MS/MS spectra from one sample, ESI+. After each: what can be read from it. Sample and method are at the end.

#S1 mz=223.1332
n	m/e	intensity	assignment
1	58.0657	307
2	60.0813	69
3	79.0546	112	C6H7+
4	89.0599	493
5	91.0543	81	C7H7+
6	93.0701	353	C7H9+
7	113.9639	76
8	119.0493	147	C8H7O+
9	121.0650	197	C8H9O+
10	121.1014	153	C9H13+
11	133.0650	48	C9H9O+ (C4H10O2 lost)
12	135.0444	58	C8H7O2+ (C5H12O lost)
13	137.9643	62
14	141.9589	81
15	145.1014	74	C11H13+ (C2H6O3 lost)
16	155.9750	95
17	163.1120	999	C11H15O+ (C2H4O2 lost)
18	164.1154	130
19	165.0549	371	C9H9O3+ (C4H10 lost)
20	177.9566	57
21	178.1227	133
22	181.1225	496	C11H17O2+ (C2H2O lost)
23	182.1259	62
24	200.9727	64
25	205.1227	564	C13H17O2+ (H2O lost)
26	206.1261	77
27	207.1018	51	C12H15O3+ (CH4 lost)
28	223.1330	128	C13H19O3+ (precursor)
-> Ion C13H19O3+, likely [M+H]+ of C13H18O3; structure open. tR 174 s.

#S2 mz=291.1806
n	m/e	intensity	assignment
1	79.0545	101	C6H7+
2	81.0701	212	C6H9+
3	95.0856	219	C7H11+
4	105.0700	106	C8H9+
5	123.0806	999	C8H11O+
6	124.0839	90
7	141.0912	276	C8H13O2+
8	151.0756	471	C9H11O2+
9	152.0789	44
10	169.0861	321
11	187.0966	483	C9H15O4+
12	188.1000	49
13	255.1594	350	C14H23O4+ (2 H2O lost)
14	256.1627	63
-> Ion C14H27O6+, likely [M+H]+ of C14H26O6; structure open. tR 174 s.

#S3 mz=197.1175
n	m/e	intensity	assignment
1	55.0185	53	C3H3O+
2	58.0657	821
3	67.0547	292	C5H7+
4	79.0545	44	C6H7+
5	81.0701	118	C6H9+
6	83.0493	46	C5H7O+
7	83.0857	48	C6H11+
8	85.0650	57	C5H9O+
9	91.0544	436	C7H7+
10	92.0576	50
11	93.0700	86	C7H9+
12	95.0856	72	C7H11+
13	105.0700	165	C8H9+ (C3H8O3 lost)
14	107.0857	152	C8H11+ (C3H6O3 lost)
15	109.1013	179	C8H13+ (C3H4O3 lost)
16	117.0702	41	C9H9+ (C2H8O3 lost)
17	119.0857	90	C9H11+ (C2H6O3 lost)
18	133.1014	999	C10H13+ (CH2O2 + H2O lost)
19	134.1046	112
20	135.0808	44	C9H11O+ (C2H6O2 lost)
21	137.0963	85	C9H13O+ (C2H4O2 lost)
22	140.1436	531
23	141.1469	53
24	143.0858	97	C11H11+ (3 H2O lost)
25	151.1120	334	C10H15O+ (CH2O2 lost)
26	152.1154	43
27	161.0963	333	C11H13O+ (2 H2O lost)
28	179.1068	166	C11H15O2+ (H2O lost)
-> The ion is C11H17O3+. tR 176 s.

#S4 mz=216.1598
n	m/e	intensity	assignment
1	67.0546	69	C5H7+
2	69.0703	77	C5H9+
3	72.0447	180	C3H6NO+
4	80.9481	137
5	83.0494	71	C5H7O+
6	83.0857	78	C6H11+
7	85.0650	97	C5H9O+
8	95.0856	141	C7H11+
9	97.0649	96	C6H9O+
10	101.0599	104	C5H9O2+
11	107.0857	199	C8H11+
12	111.0443	182	C6H7O2+
13	113.0599	72	C6H9O2+
14	123.0805	74	C8H11O+ (C3H11NO2 lost)
15	125.0963	86	C8H13O+ (C3H9NO2 lost)
16	129.0548	76	C6H9O3+ (C5H13N lost)
17	133.1014	74	C10H13+ (CH9NO3 lost)
18	135.0806	126	C9H11O+ (C2H11NO2 lost)
19	151.1120	67	C10H15O+ (CH7NO2 lost)
20	153.0913	182	C9H13O2+ (C2H9NO lost)
21	155.0705	205
22	170.1541	220	C10H20NO+ (CH2O2 lost)
23	173.0810	218
24	179.1069	80
25	181.1224	114	C11H17O2+ (H2O + NH3 lost)
26	198.1489	999	C11H20NO2+ (H2O lost)
27	199.0968	68
28	199.1524	117
-> Ion C11H22NO3+, likely [M+H]+ of C11H21NO3; structure open. tR 179 s.
Possible structures for C11H21NO3 [M+H]+ (probability): CN(C)C(=O)CCCCCCCC(=O)O (in silico): 19% | Ala-C8:0, CCCCCCCC(=O)NC(C)C(=O)O: 3% | something else: 78%

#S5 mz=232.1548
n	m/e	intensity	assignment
1	55.0548	120	C4H7+
2	57.0340	79	C3H5O+
3	58.0657	99
4	60.0813	64
5	67.0547	87	C5H7+
6	69.0703	108	C5H9+
7	83.0858	70	C6H11+
8	95.0856	267	C7H11+
9	97.0649	999	C6H9O+
10	99.0441	331	C5H7O2+
11	101.0598	223	C5H9O2+
12	109.1014	138	C8H13+
13	111.0441	129	C6H7O2+
14	123.0806	217	C8H11O+
15	129.0547	105	C6H9O3+
16	133.1012	95	C10H13+ (CH9NO4 lost)
17	137.0963	107	C9H13O+ (C2H9NO3 lost)
18	144.1384	280
19	151.1119	100	C10H15O+ (CH7NO3 lost)
20	157.0862	72	C8H13O3+ (C3H9NO lost)
21	164.9302	63
22	173.0808	64	C8H13O4+ (C3H9N lost)
23	179.1067	102	C11H15O2+ (2 H2O + NH3 lost)
24	181.1338	111
25	215.1281	311	C11H19O4+ (NH3 lost)
26	217.1070	123
27	221.8601	68
28	222.1945	64
-> The ion is C11H22NO4+. tR 180 s.

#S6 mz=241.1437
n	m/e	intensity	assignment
1	58.0656	48
2	69.0703	211	C5H9+
3	81.0701	217	C6H9+
4	91.0543	45	C7H7+
5	93.0699	52	C7H9+
6	109.0650	300	C7H9O+
7	111.0443	84	C6H7O2+
8	119.0856	145	C9H11+
9	127.0755	123	C7H11O2+
10	135.1170	44	C10H15+
11	137.0599	999	C8H9O2+
12	137.0962	136	C9H13O+
13	138.0632	69
14	155.0704	288	C8H11O3+ (C5H10O lost)
15	165.0911	60	C10H13O2+ (C3H8O2 lost)
16	173.0810	502	C8H13O4+ (C5H8 lost)
17	174.0842	45
18	177.1273	95	C12H17O+ (CH2O2 + H2O lost)
19	201.1122	47	C10H17O4+ (C3H4 lost)
20	205.1225	185	C13H17O2+ (2 H2O lost)
21	206.1259	52
22	207.1382	56
23	223.1334	96	C13H19O3+ (H2O lost)
24	241.1437	812	C13H21O4+ (precursor)
-> The ion is C13H21O4+. tR 188 s.

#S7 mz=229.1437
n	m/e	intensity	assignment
1	69.0703	929	C5H9+
2	70.0736	47
3	73.0651	48	C4H9O+
4	79.0545	110	C6H7+
5	97.0649	154	C6H9O+
6	97.1013	50	C7H13+
7	115.0755	86	C6H11O2+
8	125.0599	311	C7H9O2+
9	125.0962	56	C8H13O+
10	143.0705	999	C7H11O3+ (C5H10O lost)
11	144.0738	73
12	147.1170	53	C11H15+ (CH6O4 lost)
13	161.0810	178	C7H13O4+ (C5H8 lost)
14	193.1225	43	C12H17O2+ (2 H2O lost)
15	211.1330	70	C12H19O3+ (H2O lost)
16	229.1437	662	C12H21O4+ (precursor)
-> The ion is C12H21O4+. tR 189 s.

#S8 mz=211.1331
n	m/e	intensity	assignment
1	69.0702	184	C5H9+
2	81.0701	76	C6H9+
3	93.0700	67	C7H9+
4	95.0492	63	C6H7O+
5	95.0856	51	C7H11+
6	97.0649	62	C6H9O+
7	105.0336	568	C7H5O+
8	105.0700	104	C8H9+
9	107.0857	102	C8H11+
10	109.0650	131	C7H9O+
11	109.1012	82	C8H13+
12	111.0805	99	C7H11O+
13	113.0598	65	C6H9O2+ (C6H10O lost)
14	119.0856	47	C9H11+ (C3H8O3 lost)
15	123.0804	46	C8H11O+ (C4H8O2 lost)
16	125.0599	503	C7H9O2+ (C5H10O lost)
17	125.0961	95	C8H13O+ (C4H6O2 lost)
18	133.1014	133	C10H13+ (C2H6O3 lost)
19	143.0704	73	C7H11O3+ (C5H8 lost)
20	147.1170	132	C11H15+ (CH2O2 + H2O lost)
21	149.0599	999	C9H9O2+ (C3H10O lost)
22	150.0631	102
23	151.1119	246	C10H15O+ (C2H4O2 lost)
24	153.0909	45	C9H13O2+ (C3H6O lost)
25	165.1276	51	C11H17O+ (CH2O2 lost)
26	175.1122	54	C12H15O+ (2 H2O lost)
27	193.1225	177	C12H17O2+ (H2O lost)
28	211.1329	388	C12H19O3+ (precursor)
-> The ion is C12H19O3+. tR 190 s.

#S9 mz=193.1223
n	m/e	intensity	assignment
1	58.0656	82
2	105.0701	54	C8H9+ (C4H8O2 lost)
3	109.0648	42	C7H9O+ (C5H8O lost)
4	119.0859	47	C9H11+ (C3H6O2 lost)
5	133.1013	41	C10H13+ (C2H4O2 lost)
6	135.0442	241	C8H7O2+ (C4H10 lost)
7	135.1169	67	C10H15+ (C2H2O2 lost)
8	147.1170	152	C11H15+ (CH2O2 lost)
9	157.1013	46	C12H13+ (2 H2O lost)
10	160.0884	56
11	175.1119	999	C12H15O+ (H2O lost)
12	176.1151	111
13	193.1224	338	C12H17O2+ (precursor)
-> The ion is C12H17O2+. tR 191 s.

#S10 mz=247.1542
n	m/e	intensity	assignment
1	55.0548	141	C4H7+
2	67.0546	74	C5H7+
3	69.0339	48
4	69.0703	84	C5H9+
5	79.0545	48	C6H7+
6	81.0701	50	C6H9+
7	83.0857	178	C6H11+
8	97.1013	648	C7H13+
9	98.1046	47
10	107.0856	151	C8H11+
11	125.0598	42
12	125.0962	761	C8H13O+
13	126.0995	63
14	135.0805	74	C9H11O+
15	143.0704	72
16	143.1068	43	C8H15O2+
17	153.0911	71	C9H13O2+ (C3H10O3 lost)
18	171.1017	298	C9H15O3+ (C3H8O2 lost)
19	189.1122	373
20	190.1155	44
21	193.1224	44	C12H17O2+ (3 H2O lost)
22	211.1329	41	C12H19O3+ (2 H2O lost)
23	229.1436	999	C12H21O4+ (H2O lost)
24	230.1470	134
-> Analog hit: Azelaic acid | O=C(O)CCCCCCCC(=O)O | [M+H]+ | delta +58.0419 | +C3H6O. Ion C12H23O5+, neutral C12H22O5. The scaffold is a hypothesis. tR 192 s.

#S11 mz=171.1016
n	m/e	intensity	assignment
1	55.0184	80	C3H3O+
2	55.0548	941	C4H7+
3	67.0546	193	C5H7+
4	69.0339	90	C4H5O+
5	69.0703	169	C5H9+
6	79.0545	235	C6H7+ (C3H8O3 lost)
7	81.0701	209	C6H9+ (C3H6O3 lost)
8	83.0495	55	C5H7O+ (C4H8O2 lost)
9	83.0857	566	C6H11+ (C3H4O3 lost)
10	88.9527	94
11	89.0711	56
12	93.0700	102	C7H9+ (C2H6O3 lost)
13	97.1013	999	C7H13+ (C2H2O3 lost)
14	98.1046	72
15	100.1122	103
16	107.0856	272	C8H11+ (CH2O2 + H2O lost)
17	109.1014	43	C8H13+ (CH2O3 lost)
18	111.0806	93	C7H11O+ (C2H4O2 lost)
19	125.0962	307	C8H13O+ (CH2O2 lost)
20	126.0995	41
21	135.0805	51	C9H11O+ (2 H2O lost)
22	148.9773	62
-> The ion is C9H15O3+. Likely class: Lactones. tR 193 s.

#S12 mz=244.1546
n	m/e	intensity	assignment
1	58.0657	90
2	71.0495	52	C4H7O+
3	81.0701	84	C6H9+
4	86.0966	50
5	95.0857	126	C7H11+
6	97.0649	51	C6H9O+
7	109.0649	130	C7H9O+
8	113.0597	81	C6H9O2+
9	119.0858	131	C9H11+
10	121.1013	657	C9H13+
11	122.1046	51
12	123.0806	168	C8H11O+
13	126.1278	102
14	131.0858	102	C10H11+
15	135.1167	52	C10H15+
16	149.0963	274	C10H13O+ (C2H9NO3 lost)
17	151.0757	88	C9H11O2+ (C3H11NO2 lost)
18	159.0656	72	C7H11O4+ (C5H11N lost)
19	163.1119	234	C11H15O+ (CH7NO3 lost)
20	167.1068	99	C10H15O2+ (C2H7NO2 lost)
21	169.0862	285	C9H13O3+ (C3H9NO lost)
22	181.1226	118	C11H17O2+ (CH5NO2 lost)
23	191.1068	795	C12H15O2+ (2 H2O + NH3 lost)
24	192.1101	80
25	209.1173	448	C12H17O3+ (H2O + NH3 lost)
26	226.1803	78
27	227.1281	999	C12H19O4+ (NH3 lost)
28	228.1314	144
-> The ion is C12H22NO4+. tR 193 s.

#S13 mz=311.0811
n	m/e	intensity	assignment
1	92.0496	254	C6H6N+
2	108.0445	406	C6H6NO+
3	154.0612	37	C6H8N3O2+
4	155.0691	57
5	156.0115	705	C6H6NO2S+
6	156.0770	844	C6H10N3O2+
7	157.0151	41
8	157.0802	56
9	173.0585	35
10	218.0232	127	C6H8N3O4S+ (C6H7N lost)
11	245.1035	202	C12H13N4O2+ (H2O2S lost)
12	311.0811	999	C12H15N4O4S+ (precursor)
-> C12H14N4O4S, seen as [M+H]+. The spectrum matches Sulfadimethoxine, COc1cc(NS(=O)(=O)c2ccc(N)cc2)nc(OC)n1 (MSI level 2). Ambiguous: Sulfadoxine (COc1ncnc(NS(=O)(=O)c2ccc(N)cc2)c1OC) fits too. tR 194 s.

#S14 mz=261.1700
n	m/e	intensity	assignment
1	55.0548	191	C4H7+
2	69.0702	453	C5H9+
3	83.0857	980	C6H11+
4	84.0891	60
5	111.0806	504	C7H11O+
6	112.0839	40
7	129.0911	143	C7H13O2+
8	139.0755	162	C8H11O2+
9	157.0861	928	C8H13O3+
10	158.0895	88
11	175.0967	999	C8H15O4+ (C5H10O lost)
12	176.1000	91
13	207.1381	60	C13H19O2+ (3 H2O lost)
14	225.1488	81	C13H21O3+ (2 H2O lost)
15	243.1594	779	C13H23O4+ (H2O lost)
16	244.1627	123
-> Ion C13H25O5+, likely [M+H]+ of C13H24O5; structure open. Likely class: Hydroxy acids and derivatives. tR 208 s.
Possible structures for C13H24O5 [M+H]+ (probability): CC(C)(CO)COC(=O)CCCCCCC(=O)O (in silico): 12% | 8-(5-hydroxypentoxy)-8-oxooctanoic acid, O=C(O)CCCCCCC(=O)OCCCCCO: 6% | something else: 82%

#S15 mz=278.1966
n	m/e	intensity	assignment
1	55.0548	67	C4H7+
2	69.0703	177	C5H9+
3	83.0857	356	C6H11+
4	111.0806	269	C7H11O+
5	129.0911	71	C7H13O2+
6	139.0756	75	C8H11O2+
7	157.0498	69
8	157.0862	471
9	158.0894	45
10	175.0967	774	C8H15O4+
11	176.1000	61
12	207.1381	44	C13H19O2+ (H9NO3 lost)
13	225.1487	56	C13H21O3+ (2 H2O + NH3 lost)
14	243.1594	999	C13H23O4+ (H2O + NH3 lost)
15	244.1628	164
16	261.1700	63	C13H25O5+ (NH3 lost)
-> Ion C13H28NO5+, likely [M+NH4]+ of C13H24O5; structure open. tR 208 s.
Possible structures for C13H24O5 [M+NH4]+ (probability): CC(C)(CO)COC(=O)CCCCCCC(=O)O (in silico): 17% | 8-(5-hydroxypentoxy)-8-oxooctanoic acid, O=C(O)CCCCCCC(=O)OCCCCCO: 8% | something else: 75%

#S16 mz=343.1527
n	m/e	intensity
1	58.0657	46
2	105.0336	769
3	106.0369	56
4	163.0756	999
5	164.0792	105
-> No confident match or formula. tR 212 s.

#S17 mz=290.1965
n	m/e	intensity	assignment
1	58.0657	44
2	69.0703	109	C5H9+
3	81.0701	97	C6H9+
4	95.0856	92	C7H11+
5	101.0598	48	C5H9O2+
6	115.0390	98	C5H7O3+
7	123.0805	374	C8H11O+
8	129.0911	441	C7H13O2+
9	133.0649	78	C9H9O+
10	141.0911	86	C8H13O2+
11	151.0755	999	C9H11O2+
12	152.0789	96
13	169.0860	143
14	187.0966	111	C9H15O4+
15	226.1804	49	C13H24NO2+ (CH2O2 + H2O lost)
16	255.1593	273	C14H23O4+ (H2O + NH3 lost)
17	256.1624	47
18	273.1697	64	C14H25O5+ (NH3 lost)
-> The ion is C14H28NO5+. tR 218 s.

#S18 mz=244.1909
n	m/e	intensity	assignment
1	67.0547	46	C5H7+
2	69.0703	55	C5H9+
3	81.0701	121	C6H9+
4	83.0858	93	C6H11+
5	93.0700	50	C7H9+
6	95.0856	152	C7H11+
7	97.1013	59	C7H13+
8	107.0856	82	C8H11+
9	121.1013	62	C9H13+
10	163.1483	165	C12H19+ (CH7NO3 lost)
11	173.1327	51	C13H17+ (H9NO3 lost)
12	180.1748	345	C12H22N+ (CH2O2 + H2O lost)
13	181.1589	60	C12H21O+ (CH5NO2 lost)
14	181.1782	47
15	198.1855	55	C12H24NO+ (CH2O2 lost)
16	208.1698	162	C13H22NO+ (2 H2O lost)
17	226.1804	999	C13H24NO2+ (H2O lost)
18	227.1839	153
-> Ion C13H26NO3+, likely [M+H]+ of C13H25NO3; structure open. Likely class: Fatty Acyls. tR 219 s.
Possible structures for C13H25NO3 [M+H]+ (probability): 13-amino-13-oxotridecanoic acid, NC(=O)CCCCCCCCCCCC(=O)O (in silico): 21% | something else: 79%

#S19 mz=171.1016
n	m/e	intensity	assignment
1	55.0184	76	C3H3O+
2	55.0548	910	C4H7+
3	56.0581	43
4	67.0546	149	C5H7+
5	69.0339	83	C4H5O+
6	69.0703	150	C5H9+
7	79.0545	185	C6H7+ (C3H8O3 lost)
8	81.0701	182	C6H9+ (C3H6O3 lost)
9	83.0494	53	C5H7O+ (C4H8O2 lost)
10	83.0858	569	C6H11+ (C3H4O3 lost)
11	93.0701	55	C7H9+ (C2H6O3 lost)
12	97.1013	999	C7H13+ (C2H2O3 lost)
13	98.1047	75
14	107.0857	213	C8H11+ (CH2O2 + H2O lost)
15	125.0963	279	C8H13O+ (CH2O2 lost)
-> The ion is C9H15O3+. Likely class: Lactones. tR 223 s.

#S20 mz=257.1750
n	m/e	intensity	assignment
1	55.0548	120	C4H7+
2	67.0546	73	C5H7+
3	69.0339	36	C4H5O+
4	69.0703	721	C5H9+
5	70.0736	40
6	79.0545	56	C6H7+
7	81.0701	71	C6H9+
8	83.0857	139	C6H11+
9	93.0700	72	C7H9+
10	95.0857	36
11	97.0649	40
12	97.1013	477	C7H13+
13	107.0857	175	C8H11+
14	125.0963	564	C8H13O+
15	126.0996	43
16	135.0806	56	C9H11O+
17	135.1170	137	C10H15+
18	153.0911	47	C9H13O2+
19	153.1276	86	C10H17O+
20	171.1018	209	C9H15O3+ (C5H10O lost)
21	189.1123	396	C9H17O4+ (C5H8 lost)
22	190.1157	41
23	217.1439	58
24	221.1538	96	C14H21O2+ (2 H2O lost)
25	239.1645	70	C14H23O3+ (H2O lost)
26	257.1750	999	C14H25O4+ (precursor)
-> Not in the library, but it fragments like Azelaic acid (O=C(O)CCCCCCCC(=O)O) offset by +68.0626 = +C5H8. Ion C14H25O4+, neutral C14H24O4. The formula is firmer than the structure. tR 227 s.

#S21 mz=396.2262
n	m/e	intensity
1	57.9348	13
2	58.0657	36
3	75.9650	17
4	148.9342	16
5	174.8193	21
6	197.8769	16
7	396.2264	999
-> Not annotated. tR 229 s.

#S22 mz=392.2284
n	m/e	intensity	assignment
1	69.0703	121	C5H9+
2	111.0443	45	C6H7O2+
3	125.0598	80	C7H9O2+
4	143.0705	197	C7H11O3+
5	149.0235	224	C8H5O3+
6	161.0810	53	C7H13O4+
7	215.1281	270	C11H19O4+
8	229.1438	999	C12H21O4+
9	230.1471	125
10	357.1910	74	C18H29O7+ (H2O + NH3 lost)
-> Ion C18H34NO8+, likely [M+NH4]+ of C18H30O8; structure open. Likely class: Carboxylic acids and derivatives. tR 231 s.
Possible structures for C18H30O8 [M+NH4]+ (probability): CC(C)(COC(=O)CCCCCC(=O)O)COC(=O)CCCCC(=O)O (in silico): 17% | CC(CCOC(=O)CCCCC(=O)O)CCOC(=O)CCCCC(=O)O: 3% | something else: 80%

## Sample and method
Source: Mus musculus
Mass spectrometer: Q Exactive
Method: C18 positive mode DDA Q Exactive
Material: serum
Dataset: Maternal Infant Mouse Antibiotics
MassIVE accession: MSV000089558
